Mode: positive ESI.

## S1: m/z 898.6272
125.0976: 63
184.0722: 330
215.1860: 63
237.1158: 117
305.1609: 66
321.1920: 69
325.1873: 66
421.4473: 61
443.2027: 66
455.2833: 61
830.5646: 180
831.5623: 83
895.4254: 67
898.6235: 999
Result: Precursor ion composition C53H89NO8P+; no structure assigned. Observed at 11.7 min.
Peak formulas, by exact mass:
- 898.6235 C53H89NO8P+ precursor
- 831.5623 C52H80O6P+ (CH9NO2 lost)
- 830.5646 C48H81NO8P+ (C5H8 lost)
- 325.1873 C17H27NO5+•
- 321.1920 C18H27NO4+•
- 305.1609 C17H23NO4+•

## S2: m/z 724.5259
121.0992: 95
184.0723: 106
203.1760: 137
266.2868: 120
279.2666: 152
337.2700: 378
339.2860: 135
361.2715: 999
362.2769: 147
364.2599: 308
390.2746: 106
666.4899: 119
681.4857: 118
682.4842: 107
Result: Ion formula C41H75NO7P+; adduct and structure open. Likely class: Glycerophospholipids. Observed at 11.9 min.
Peak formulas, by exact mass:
- 681.4857 C39H70O7P+ (C2H5N lost)
- 390.2746 C20H41NO4P+
- 364.2599 C18H39NO4P+
- 361.2715 C23H37O3+
- 279.2666 C19H35O+

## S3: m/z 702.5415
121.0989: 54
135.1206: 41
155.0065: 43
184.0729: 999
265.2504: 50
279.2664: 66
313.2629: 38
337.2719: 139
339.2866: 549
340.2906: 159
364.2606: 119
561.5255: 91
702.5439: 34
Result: Ion formula C39H77NO7P+; adduct and structure open. Likely class: Glycerophospholipids. Observed at 11.9 min.
Peak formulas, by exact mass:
- 702.5439 C39H77NO7P+ precursor
- 561.5255 C37H69O3+ (C2H8NO4P lost)
- 339.2866 C21H39O3+
- 337.2719 C21H37O3+
- 279.2664 C19H35O+
- 265.2504 C18H33O+

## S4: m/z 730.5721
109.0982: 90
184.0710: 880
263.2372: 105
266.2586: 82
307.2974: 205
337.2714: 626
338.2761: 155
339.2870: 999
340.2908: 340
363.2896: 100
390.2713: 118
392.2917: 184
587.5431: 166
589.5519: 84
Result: Ion formula C41H81NO7P+; adduct and structure open. Likely class: Glycerophospholipids. Observed at 11.9 min.
Peak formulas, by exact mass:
- 589.5519 C39H73O3+ (C2H8NO4P lost)
- 363.2896 C23H39O3+
- 339.2870 C21H39O3+
- 337.2714 C21H37O3+
- 307.2974 C21H39O+
- 263.2372 C18H31O+

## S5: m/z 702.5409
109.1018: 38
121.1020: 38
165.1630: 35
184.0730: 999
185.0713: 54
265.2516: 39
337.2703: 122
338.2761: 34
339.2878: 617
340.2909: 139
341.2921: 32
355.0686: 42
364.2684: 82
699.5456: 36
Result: Ion formula C39H77NO7P+; adduct and structure open. Likely class: Glycerophospholipids. Observed at 11.9 min.
Peak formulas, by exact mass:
- 339.2878 C21H39O3+

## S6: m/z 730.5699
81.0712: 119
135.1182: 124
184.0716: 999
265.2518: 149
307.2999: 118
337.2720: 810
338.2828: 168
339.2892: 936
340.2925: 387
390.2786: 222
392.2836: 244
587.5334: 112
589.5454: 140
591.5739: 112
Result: Ion formula C41H81NO7P+; adduct and structure open. Likely class: Glycerophospholipids. Observed at 12.0 min.
Peak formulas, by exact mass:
- 390.2786 C27H36NO+
- 339.2892 C21H39O3+
- 337.2720 C21H37O3+
- 307.2999 C21H39O+
- 265.2518 C18H33O+

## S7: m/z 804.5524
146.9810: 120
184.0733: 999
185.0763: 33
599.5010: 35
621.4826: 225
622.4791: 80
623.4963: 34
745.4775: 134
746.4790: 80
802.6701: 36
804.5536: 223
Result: [M+H]+ of PC 38:7, C46H78NO8P. Observed at 12.0 min.
Peak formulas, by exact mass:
- 804.5536 C46H79NO8P+ precursor
- 745.4775 C43H70O8P+ (C3H9N lost)

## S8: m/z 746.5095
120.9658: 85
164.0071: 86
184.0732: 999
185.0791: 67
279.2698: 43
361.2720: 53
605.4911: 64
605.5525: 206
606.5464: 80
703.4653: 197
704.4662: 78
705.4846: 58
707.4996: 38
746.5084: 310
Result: The ion is best explained as C43H73NO7P+. Observed at 12.1 min.
Peak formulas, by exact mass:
- 746.5084 C43H73NO7P+ precursor
- 705.4846 C41H70O7P+ (C2H3N lost)
- 703.4653 C41H68O7P+ (C2H5N lost)
- 605.5525 C42H71NO+•
- 605.4911 C41H65O3+ (C2H8NO4P lost)
- 361.2720 C23H37O3+

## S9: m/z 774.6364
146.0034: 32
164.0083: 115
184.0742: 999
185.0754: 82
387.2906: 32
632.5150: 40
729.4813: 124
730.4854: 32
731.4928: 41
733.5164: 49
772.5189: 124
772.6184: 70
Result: [M+H]+ of PC O-36:1, C44H88NO7P (rule-based lipid annotation). Observed at 12.3 min.

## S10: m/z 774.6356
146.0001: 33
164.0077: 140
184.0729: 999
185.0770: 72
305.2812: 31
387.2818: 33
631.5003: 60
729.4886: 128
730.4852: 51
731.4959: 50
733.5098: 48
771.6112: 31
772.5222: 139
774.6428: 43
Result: [M+H]+ of PC O-36:1, C44H88NO7P (rule-based lipid annotation). Sum composition; the individual chains are not resolved. Observed at 12.4 min.

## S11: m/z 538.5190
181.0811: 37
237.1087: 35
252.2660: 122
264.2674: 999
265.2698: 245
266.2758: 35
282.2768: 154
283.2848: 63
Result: Head-group and chain ions give ceramide: Cer 18:1;O2/16:0, C34H67NO3, [M+H]+. Observed at 12.6 min.
Peak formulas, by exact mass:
- 282.2768 C18H36NO+
- 264.2674 C18H34N+

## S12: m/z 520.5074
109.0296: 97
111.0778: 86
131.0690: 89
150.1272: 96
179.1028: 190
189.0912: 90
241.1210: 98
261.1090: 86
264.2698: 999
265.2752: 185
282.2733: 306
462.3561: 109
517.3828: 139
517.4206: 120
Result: [M+H-H2O]+ of Cer 18:1;O2/16:0, C34H67NO3 (rule-based lipid annotation). Observed at 12.6 min.
Peak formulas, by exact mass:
- 150.1272 C10H16N+

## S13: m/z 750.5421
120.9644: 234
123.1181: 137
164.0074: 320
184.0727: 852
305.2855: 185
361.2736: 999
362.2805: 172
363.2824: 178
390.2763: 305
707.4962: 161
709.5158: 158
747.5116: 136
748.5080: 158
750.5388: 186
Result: Ion formula C43H77NO7P+; adduct and structure open. Likely class: Glycerophospholipids. Observed at 12.7 min.
Peak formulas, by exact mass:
- 750.5388 C43H77NO7P+ precursor
- 709.5158 C41H74O7P+ (C2H3N lost)
- 707.4962 C41H72O7P+ (C2H5N lost)
- 362.2805 C19H41NO3P+
- 361.2736 C23H37O3+

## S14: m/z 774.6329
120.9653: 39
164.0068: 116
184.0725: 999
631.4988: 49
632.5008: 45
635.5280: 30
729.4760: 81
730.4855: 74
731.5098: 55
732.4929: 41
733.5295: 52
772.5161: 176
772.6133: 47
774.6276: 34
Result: Lipid: PC O-36:1 (C44H88NO7P, [M+H]+). Observed at 12.8 min.
Peak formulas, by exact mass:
- 774.6276 C44H89NO7P+ precursor
- 632.5008 C35H71NO6P+ (C9H18O lost)

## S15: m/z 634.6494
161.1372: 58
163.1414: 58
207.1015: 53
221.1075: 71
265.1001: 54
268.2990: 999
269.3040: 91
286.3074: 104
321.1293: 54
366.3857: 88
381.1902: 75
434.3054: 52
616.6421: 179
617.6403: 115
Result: Ion formula C42H84NO2+; adduct and structure open. Observed at 12.9 min.
Candidates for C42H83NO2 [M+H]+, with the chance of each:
- N-[(2S,3R)-3-hydroxyoctadecan-2-yl]tetracos-15-enamide, CCCCCCCCC=CCCCCCCCCCCCCCC(=O)NC(C)C(O)CCCCCCCCCCCCCCC 0.14
- not listed 0.86
Peak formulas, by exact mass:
- 268.2990 C18H38N+

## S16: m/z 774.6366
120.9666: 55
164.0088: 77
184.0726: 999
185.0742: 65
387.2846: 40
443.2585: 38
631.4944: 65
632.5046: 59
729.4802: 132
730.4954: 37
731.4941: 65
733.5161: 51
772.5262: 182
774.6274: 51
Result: Lipid: PC O-36:1 (C44H88NO7P, [M+H]+). Observed at 13.0 min.

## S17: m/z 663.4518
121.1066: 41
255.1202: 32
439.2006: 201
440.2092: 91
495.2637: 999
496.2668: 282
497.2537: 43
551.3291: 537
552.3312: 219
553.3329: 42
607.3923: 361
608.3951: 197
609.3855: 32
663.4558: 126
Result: C42H63O4P, [M+H]+: Tris(2,4-di-tert-butylphenyl)phosphate or an isomer (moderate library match). CC(C)(C)c1ccc(OP(=O)(Oc2ccc(C(C)(C)C)cc2C(C)(C)C)Oc2ccc(C(C)(C)C)cc2C(C)(C)C)c(C(C)(C)C)c1. Compound class: Organic acids and derivatives / Organic phosphoric acids and derivatives. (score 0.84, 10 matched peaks). Observed at 13.0 min.
Peak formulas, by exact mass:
- 663.4558 C42H64O4P+ precursor
- 608.3951 C38H57O4P+•
- 607.3923 C38H56O4P+ (C4H8 lost)
- 551.3291 C34H48O4P+ (C8H16 lost)
- 495.2637 C30H40O4P+ (C12H24 lost)
- 439.2006 C26H32O4P+

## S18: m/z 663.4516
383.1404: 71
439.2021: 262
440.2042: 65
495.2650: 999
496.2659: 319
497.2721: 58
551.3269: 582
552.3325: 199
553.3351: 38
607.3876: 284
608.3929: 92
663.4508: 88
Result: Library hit: Tris(2,4-di-tert-butylphenyl)phosphate; C42H63O4P; [M+H]+; CC(C)(C)c1ccc(OP(=O)(Oc2ccc(C(C)(C)C)cc2C(C)(C)C)Oc2ccc(C(C)(C)C)cc2C(C)(C)C)c(C(C)(C)C)c1. Compound class: Organic acids and derivatives > Organic phosphoric acids and derivatives. Observed at 13.1 min.
Peak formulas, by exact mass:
- 663.4508 C42H64O4P+ precursor
- 607.3876 C38H56O4P+ (C4H8 lost)
- 551.3269 C34H48O4P+ (C8H16 lost)
- 495.2650 C30H40O4P+ (C12H24 lost)
- 439.2021 C26H32O4P+
- 383.1404 C22H24O4P+

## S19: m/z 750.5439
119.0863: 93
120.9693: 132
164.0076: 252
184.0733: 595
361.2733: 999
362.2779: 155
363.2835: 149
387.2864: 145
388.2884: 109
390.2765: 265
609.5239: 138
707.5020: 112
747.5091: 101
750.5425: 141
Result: Ion formula C43H77NO7P+; adduct and structure open. Likely class: Glycerophospholipids. Observed at 13.1 min.
Peak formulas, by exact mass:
- 750.5425 C43H77NO7P+ precursor
- 707.5020 C41H72O7P+ (C2H5N lost)
- 609.5239 C41H69O3+ (C2H8NO4P lost)
- 387.2864 C25H39O3+
- 361.2733 C23H37O3+

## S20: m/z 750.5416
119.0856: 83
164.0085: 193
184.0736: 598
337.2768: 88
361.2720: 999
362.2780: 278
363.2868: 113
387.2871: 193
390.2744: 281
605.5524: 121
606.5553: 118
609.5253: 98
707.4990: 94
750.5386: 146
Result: Ion formula C43H77NO7P+; adduct and structure open. Likely class: Glycerophospholipids. Observed at 13.2 min.
Peak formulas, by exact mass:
- 750.5386 C43H77NO7P+ precursor
- 707.4990 C41H72O7P+ (C2H5N lost)
- 609.5253 C41H69O3+ (C2H8NO4P lost)
- 390.2744 C20H41NO4P+
- 387.2871 C25H39O3+
- 363.2868 C23H39O3+
- 361.2720 C23H37O3+
- 119.0856 C9H11+

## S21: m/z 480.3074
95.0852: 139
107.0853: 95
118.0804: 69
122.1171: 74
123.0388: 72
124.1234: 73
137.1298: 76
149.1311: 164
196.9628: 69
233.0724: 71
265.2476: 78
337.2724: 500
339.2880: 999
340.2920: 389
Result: LPE 18:1, C23H46NO7P, [M+H]+; lysophosphatidylethanolamine by its class-specific fragments. Observed at 13.2 min.
Peak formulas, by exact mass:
- 339.2880 C21H39O3+ (C2H8NO4P lost)
- 337.2724 C21H37O3+ (C2H10NO4P lost)
- 149.1311 C11H17+
- 107.0853 C8H11+
- 95.0852 C7H11+

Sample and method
Organism or sample type: Homo sapiens
MS platform: maXis
Study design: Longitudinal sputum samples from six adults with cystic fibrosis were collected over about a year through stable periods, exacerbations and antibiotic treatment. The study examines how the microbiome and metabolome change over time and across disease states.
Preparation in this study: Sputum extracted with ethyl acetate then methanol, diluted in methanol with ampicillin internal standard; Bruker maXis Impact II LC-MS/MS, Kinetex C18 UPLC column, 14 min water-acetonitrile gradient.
Material: sputum
Clinical group: cystic fibrosis
Method: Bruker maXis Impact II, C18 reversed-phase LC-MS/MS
Extract: ethyl acetate and methanol
Data set: Longitudinal CF Sputum Samples
